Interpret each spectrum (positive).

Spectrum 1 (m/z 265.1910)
81.0704 53 C6H9+
93.0704 46 C7H9+
95.0861 58 C7H11+
105.0704 38 C8H9+
107.0860 59 C8H11+
117.0704 29 C9H9+
119.0857 53 C9H11+
121.1012 51 C9H13+
131.0857 48 C10H11+
133.1011 28 C10H13+
136.1120 90 C9H14N+
137.1199 191
138.1277 188 C9H16N+
145.1012 111 C11H13+
159.1168 104 C12H15+
173.1321 27 C13H17+
187.1481 414 C14H19+
201.1637 359
202.1714 72
218.1904 176
219.1975 39
265.1910 999 C15H25N2O2+ precursor
-> The ion is C15H25N2O2+. Collision energy 27.5.

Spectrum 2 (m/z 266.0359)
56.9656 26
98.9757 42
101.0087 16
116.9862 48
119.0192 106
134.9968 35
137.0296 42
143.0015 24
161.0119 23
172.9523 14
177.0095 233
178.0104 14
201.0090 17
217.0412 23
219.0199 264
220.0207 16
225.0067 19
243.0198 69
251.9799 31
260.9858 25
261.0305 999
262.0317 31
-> No confident match or formula. Collision energy 27.5.

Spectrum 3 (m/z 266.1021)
87.0083 24
93.0705 11
103.0546 53 C8H7+
109.0286 22
118.0653 99 C8H8N+
120.0810 999 C8H10N+
121.0650 25
121.0845 11
146.0600 145 C9H8NO+
180.1019 27
188.0706 185 C11H10NO2+
206.0811 865 C11H12NO3+
216.0649 10
234.0759 22
248.0909 17
251.1069 11
266.1021 11 C13H16NO5+ precursor
-> Ion C13H16NO5+, likely [M+H]+ of C13H15NO5; structure open. Collision energy 27.5.
Structure candidates for C13H15NO5 [M+H]+, most likely first: COC(=O)C(Cc1ccccc1)NC(=O)CC(=O)O, p=0.45; not listed, p=0.55

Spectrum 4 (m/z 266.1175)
178.0777 24
189.0691 11
190.0776 32
191.0855 327 C15H11+
193.1011 20 C15H13+
202.0776 19
203.0855 39 C16H11+
219.0804 276 C16H11O+
221.0962 14 C16H13O+
229.0759 12
249.0910 999 C17H13O2+
250.0948 11
266.1176 84 C17H16NO2+ precursor
-> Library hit: Anonaine; C17H15NO2; [M+H]+; c1ccc2c(c1)CC1NCCc3cc4c(c-2c31)OCO4. Collision energy 27.5.

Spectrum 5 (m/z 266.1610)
61.0293 10
71.0499 18
81.0706 33
119.0354 18
136.0618 999 C5H6N5+
137.0460 16
234.1349 181 C11H16N5O+
251.0942 21
266.1611 547 C12H20N5O2+ precursor
-> Ion C12H20N5O2+, likely [M+H]+ of C12H19N5O2; structure open. Class: Imidazopyrimidines. Collision energy 27.5.

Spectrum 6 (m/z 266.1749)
67.0550 106 C5H7+
71.0500 132 C4H7O+
79.0549 137 C6H7+
81.0705 178 C6H9+
91.0547 118 C7H7+
93.0704 306 C7H9+
94.0782 117
95.0861 451 C7H11+
99.0446 326 C5H7O2+
105.0703 219 C8H9+
107.0859 385 C8H11+
119.0858 167 C9H11+
121.1018 105 C9H13+
131.0855 94 C10H11+
133.1012 123 C10H13+
135.1168 238 C10H15+
145.1012 127 C11H13+
160.1246 96
196.1332 642 C11H18NO2+
206.1540 999 C13H20NO+
249.0908 271
266.1755 312 C15H24NO3+ precursor
-> The ion is C15H24NO3+. Collision energy 27.5.

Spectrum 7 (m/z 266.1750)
67.0550 123 C5H7+
79.0549 143 C6H7+
81.0706 427 C6H9+
83.0498 241 C5H7O+
91.0547 130 C7H7+
93.0703 164 C7H9+
95.0861 147 C7H11+
96.0576 103
105.0702 139 C8H9+
107.0860 184 C8H11+
119.0856 105 C9H11+
121.1014 115 C9H13+
123.0807 441 C8H11O+
123.1170 999 C9H15+
147.0440 241
149.1326 125 C11H17+
175.1117 189 C12H15O+
207.1742 126 C14H23O+
218.1665 125
236.1770 333
249.0914 109
266.1747 160 C15H24NO3+ precursor
-> The ion is C15H24NO3+. Collision energy 27.5.

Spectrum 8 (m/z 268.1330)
165.0699 27
179.0865 18
180.0931 27
189.0697 29 C15H9+
190.0776 113 C15H10+•
191.0855 944 C15H11+
205.1019 26
207.0802 14
208.0886 67
218.0727 24
219.0805 719 C16H11O+
220.0880 108 C16H12O+•
236.0832 167 C16H12O2+•
236.1058 12
251.1067 999 C17H15O2+
252.1105 13
268.1334 179 C17H18NO2+ precursor
-> Putatively 1-methoxy-5,6,6a,7-tetrahydro-4H-dibenzo[de,g]quinolin-2-ol (C17H17NO2, [M+H]+): COc1c(O)cc2c3c1-c1ccccc1CC3NCC2. Collision energy 27.5.

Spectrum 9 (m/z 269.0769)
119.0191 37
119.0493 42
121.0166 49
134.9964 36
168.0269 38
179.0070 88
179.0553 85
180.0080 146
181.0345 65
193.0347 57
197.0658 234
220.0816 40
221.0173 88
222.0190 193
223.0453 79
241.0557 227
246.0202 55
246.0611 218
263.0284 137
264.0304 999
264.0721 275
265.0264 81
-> No annotation. Collision energy 27.5.

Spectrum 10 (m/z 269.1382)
67.0550 144 C5H7+
69.0705 85 C5H9+
79.0548 168 C6H7+
81.0706 228 C6H9+
91.0547 88 C7H7+
93.0705 231 C7H9+
105.0704 153 C8H9+
107.0859 164 C8H11+
109.0652 80 C7H9O+
121.0654 128 C8H9O+
121.1014 999 C9H13+
131.0854 78 C10H11+
139.1117 88 C9H15O+
149.0962 368 C10H13O+
149.1324 77 C11H17+
167.1064 83 C10H15O2+
179.0554 98
197.0662 219
223.0454 82
241.0559 280
246.0615 211
264.0717 311
-> The ion is C14H21O5+. Collision energy 27.5.
Structure candidates for C14H20O5 [M+H]+, most likely first: CC(=O)OCC1=C(C)C(OC(C)=O)CCC1(C)C=O, p=0.09; CC(=O)OC1CCC2=CCCCC(O2)C1OC(C)=O, p=0.05; not listed, p=0.86

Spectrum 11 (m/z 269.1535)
91.0548 215 C7H7+
93.0705 176 C7H9+
97.0653 269 C6H9O+
105.0703 258 C8H9+
107.0495 509 C7H7O+
107.0859 375 C8H11+
119.0857 145 C9H11+
121.0650 435 C8H9O+
121.1013 255 C9H13+
131.0857 319 C10H11+
133.0647 205 C9H9O+
149.0962 471 C10H13O+
171.0804 289 C12H11O+
195.0803 159 C14H11O+
197.0661 273
209.0962 137 C15H13O+
225.1274 999 C16H17O+
241.0561 214
246.0610 181
251.1429 221 C18H19O+
264.0716 326
269.1535 644 C18H21O2+ precursor
-> The ion is C18H21O2+. Collision energy 27.5.

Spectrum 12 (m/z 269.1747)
55.0551 238 C4H7+
57.0344 282 C3H5O+
67.0550 714 C5H7+
69.0707 318 C5H9+
79.0549 374 C6H7+
81.0705 999 C6H9+
83.0862 193 C6H11+
91.0547 238 C7H7+
93.0704 820 C7H9+
95.0861 328 C7H11+
97.0652 144 C6H9O+
98.9758 149
107.0859 400 C8H11+
109.1015 125 C8H13+
116.9861 212
121.1014 223 C9H13+
134.9966 360
135.1168 143 C10H15+
149.1325 490 C11H17+
159.1168 210 C12H15+
195.1380 160 C12H19O2+
269.1747 539 C15H25O4+ precursor
-> The ion is C15H25O4+. Collision energy 27.5.

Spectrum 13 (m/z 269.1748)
55.0551 197 C4H7+
57.0344 298 C3H5O+
67.0551 739 C5H7+
69.0707 352 C5H9+
79.0549 435 C6H7+
81.0706 999 C6H9+
83.0862 154 C6H11+
91.0548 237 C7H7+
93.0705 610 C7H9+
95.0861 372 C7H11+
97.0654 147 C6H9O+
105.0703 215 C8H9+
107.0859 468 C8H11+
119.0858 146 C9H11+
121.1014 299 C9H13+
133.1009 156 C10H13+
135.1170 155 C10H15+
149.1326 498 C11H17+
159.1170 290 C12H15+
197.0657 163
264.0718 190
269.1753 579 C15H25O4+ precursor
-> The ion is C15H25O4+. Collision energy 27.5.

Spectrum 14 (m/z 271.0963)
95.0498 28 C6H7O+
103.0547 49 C8H7+
105.0704 28 C8H9+
107.0495 433 C7H7O+
121.0286 295 C7H5O2+
121.0645 25 C8H9O+
123.0443 69 C7H7O2+
131.0493 102 C9H7O+
133.0649 84 C9H9O+
149.0597 68 C9H9O2+
164.0466 21
178.0782 28
179.0856 71 C14H11+
182.0729 30
197.0960 53 C14H13O+
207.0804 93 C15H11O+
210.0673 54 C14H10O2+•
225.0908 71 C15H13O2+
235.0754 37 C16H11O2+
238.0623 25
253.0859 334 C16H13O3+
271.0963 999 C16H15O4+ precursor
-> The ion is C16H15O4+. Collision energy 27.5.

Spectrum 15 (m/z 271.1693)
81.0707 226 C6H9+
93.0704 461 C7H9+
95.0861 230 C7H11+
105.0703 619 C8H9+
107.0859 371 C8H11+
109.0652 999 C7H9O+
131.0857 306 C10H11+
135.0805 541 C9H11O+
143.0856 347 C11H11+
145.1013 327 C11H13+
147.0439 218 C9H7O2+
149.0961 223 C10H13O+
155.0854 217 C12H11+
169.1014 218 C13H13+
171.1167 491 C13H15+
195.1170 594 C15H15+
199.0634 276
211.1483 268 C16H19+
213.1275 619 C15H17O+
243.0533 262
266.0699 392
271.1687 436 C18H23O2+ precursor
-> The ion is C18H23O2+. Collision energy 27.5.

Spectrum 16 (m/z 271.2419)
69.0706 107 C5H9+
81.0705 219 C6H9+
93.0704 122 C7H9+
95.0861 235 C7H11+
105.0703 172 C8H9+
107.0859 210 C8H11+
109.1015 187 C8H13+
119.0857 207 C9H11+
121.1014 173 C9H13+
123.1169 91 C9H15+
133.1012 133 C10H13+
135.1170 102 C10H15+
145.1012 143 C11H13+
147.1169 128 C11H15+
159.1168 182 C12H15+
161.1324 119 C12H17+
173.1327 108 C13H17+
175.1483 96 C13H19+
187.1480 98 C14H19+
201.1637 123 C15H21+
215.1795 170 C16H23+
271.2419 999 C20H31+ precursor
-> The ion is C20H31+. Collision energy 27.5.

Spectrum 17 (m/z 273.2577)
67.0550 232 C5H7+
69.0707 368 C5H9+
81.0706 676 C6H9+
93.0705 353 C7H9+
95.0861 686 C7H11+
105.0704 206 C8H9+
107.0860 495 C8H11+
109.1016 512 C8H13+
119.0858 217 C9H11+
121.1015 488 C9H13+
123.1171 440 C9H15+
133.1014 162 C10H13+
135.1170 358 C10H15+
147.1168 184 C11H15+
149.1326 485 C11H17+
153.0184 236
161.1326 264 C12H17+
163.1483 282 C12H19+
189.1640 202 C14H21+
203.1796 183 C15H23+
217.1951 288 C16H25+
273.2578 999 C20H33+ precursor
-> The ion is C20H33+. Collision energy 27.5.

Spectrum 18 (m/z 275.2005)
55.0551 67 C4H7+
57.0343 107 C3H5O+
67.0550 103 C5H7+
79.0549 116 C6H7+
81.0705 118 C6H9+
91.0548 244 C7H7+
93.0704 135 C7H9+
95.0860 96 C7H11+
105.0703 352 C8H9+
107.0859 91 C8H11+
117.0701 83 C9H9+
119.0857 268 C9H11+
131.0856 101 C10H11+
133.1012 180 C10H13+
145.1012 98 C11H13+
147.1168 167 C11H15+
159.1168 105 C12H15+
185.1325 158 C14H17+
203.1432 106 C14H19O+
219.1743 68 C15H23O+
257.1900 149 C18H25O+
275.2005 999 C18H27O2+ precursor
-> The ion is C18H27O2+. Class: Fatty Acyls. Collision energy 27.5.

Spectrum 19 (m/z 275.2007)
55.0551 172 C4H7+
67.0550 246 C5H7+
69.0707 73 C5H9+
79.0549 324 C6H7+
81.0706 189 C6H9+
91.0548 285 C7H7+
93.0704 210 C7H9+
95.0861 92 C7H11+
105.0703 364 C8H9+
107.0495 212 C7H7O+
107.0860 222 C8H11+
109.1015 124 C8H13+
117.0701 97 C9H9+
119.0858 234 C9H11+
121.1014 101 C9H13+
131.0856 112 C10H11+
133.1014 282 C10H13+
145.1011 109 C11H13+
147.1169 173 C11H15+
149.0962 423 C10H13O+
257.1900 144 C18H25O+
275.2006 999 C18H27O2+ precursor
-> The ion is C18H27O2+. Class: Fatty Acyls. Collision energy 27.5.

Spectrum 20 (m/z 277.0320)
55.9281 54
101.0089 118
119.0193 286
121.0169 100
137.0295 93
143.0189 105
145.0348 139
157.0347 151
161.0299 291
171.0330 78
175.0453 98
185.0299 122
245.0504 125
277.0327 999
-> No annotation. Collision energy 27.5.

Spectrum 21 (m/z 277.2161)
55.0551 165 C4H7+
67.0550 329 C5H7+
69.0707 148 C5H9+
79.0549 569 C6H7+
81.0705 366 C6H9+
83.0862 76 C6H11+
91.0547 263 C7H7+
93.0704 831 C7H9+
95.0861 324 C7H11+
105.0703 169 C8H9+
107.0859 480 C8H11+
109.1016 126 C8H13+
119.0858 158 C9H11+
121.1014 471 C9H13+
131.0853 73 C10H11+
133.1013 125 C10H13+
135.1168 427 C10H15+
145.1009 67 C11H13+
147.1170 87 C11H15+
149.1325 246 C11H17+
259.2061 74 C18H27O+
277.2161 999 C18H29O2+ precursor
-> The ion is C18H29O2+. Collision energy 27.5.

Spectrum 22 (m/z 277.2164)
55.0551 170 C4H7+
67.0550 295 C5H7+
69.0707 155 C5H9+
79.0549 685 C6H7+
81.0706 334 C6H9+
83.0862 85 C6H11+
91.0548 270 C7H7+
93.0704 999 C7H9+
95.0495 87 C6H7O+
95.0860 250 C7H11+
105.0703 137 C8H9+
107.0859 507 C8H11+
109.1017 109 C8H13+
119.0858 92 C9H11+
121.1014 476 C9H13+
133.1014 133 C10H13+
135.1169 502 C10H15+
147.1168 73 C11H15+
149.1327 239 C11H17+
163.1484 69 C12H19+
235.1696 64 C15H23O2+
277.2163 832 C18H29O2+ precursor
-> The ion is C18H29O2+. Collision energy 27.5.

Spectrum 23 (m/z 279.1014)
178.0776 129 C14H10+•
189.0699 37 C15H9+
190.0776 33
191.0855 19 C15H11+
202.0777 20
205.0649 34 C15H9O+
206.0727 111 C15H10O+•
208.0883 34
218.0728 53 C16H10O+•
219.0806 17 C16H11O+
221.0961 378 C16H13O+
223.1115 31 C16H15O+
233.0959 23 C17H13O+
234.0674 88 C16H10O2+•
235.0746 15
236.0829 30
248.0829 15
249.0911 257 C17H13O2+
251.1070 14
261.0913 17 C18H13O2+
264.0784 26
279.1015 999 C18H15O3+ precursor
-> The ion is C18H15O3+. Collision energy 27.5.

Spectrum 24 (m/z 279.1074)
55.0551 42 C4H7+
57.0344 108 C3H5O+
57.0706 68 C4H9+
61.0291 33
69.0343 142 C4H5O+
71.0135 33
71.0499 213 C4H7O+
73.0292 144 C3H5O2+
75.0448 111 C3H7O2+
83.0498 87 C5H7O+
85.0290 999 C4H5O2+
97.0290 185 C5H5O2+
111.0445 57 C6H7O2+
115.0394 203 C5H7O3+
121.0289 32
129.0547 206 C6H9O3+
133.0493 30
139.0391 31
147.0651 126 C6H11O4+
149.0235 582 C8H5O3+
171.0656 39
225.0754 62 C11H13O5+
-> The ion is C11H19O8+. Class: Organooxygen compounds. Collision energy 27.5.
Structure candidates for C11H20O9 [M+H-H2O]+, most likely first: CC1OC(OC2C(O)OCC(O)C2O)C(O)C(O)C1O, p=0.11; not listed, p=0.89

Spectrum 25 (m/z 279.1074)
55.0550 25
57.0343 83 C3H5O+
57.0707 144 C4H9+
69.0343 98 C4H5O+
71.0135 27
71.0499 123 C4H7O+
73.0292 87 C3H5O2+
75.0447 67 C3H7O2+
81.0706 42 C6H9+
83.0499 60 C5H7O+
85.0290 643 C4H5O2+
95.0859 32
97.0289 142 C5H5O2+
111.0445 44 C6H7O2+
115.0392 136 C5H7O3+
121.0286 44 C7H5O2+
129.0547 156 C6H9O3+
139.0391 36
147.0653 97 C6H11O4+
149.0233 999 C8H5O3+
225.0762 28
251.0704 27
-> The ion is C11H19O8+. Collision energy 27.5.

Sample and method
Organism listed for the study: Michelia maudiae
Mass spectrometer: Q Exactive
Data set: Reference metabolome of Michelia maudiae, several tissues, redundant spectra removed
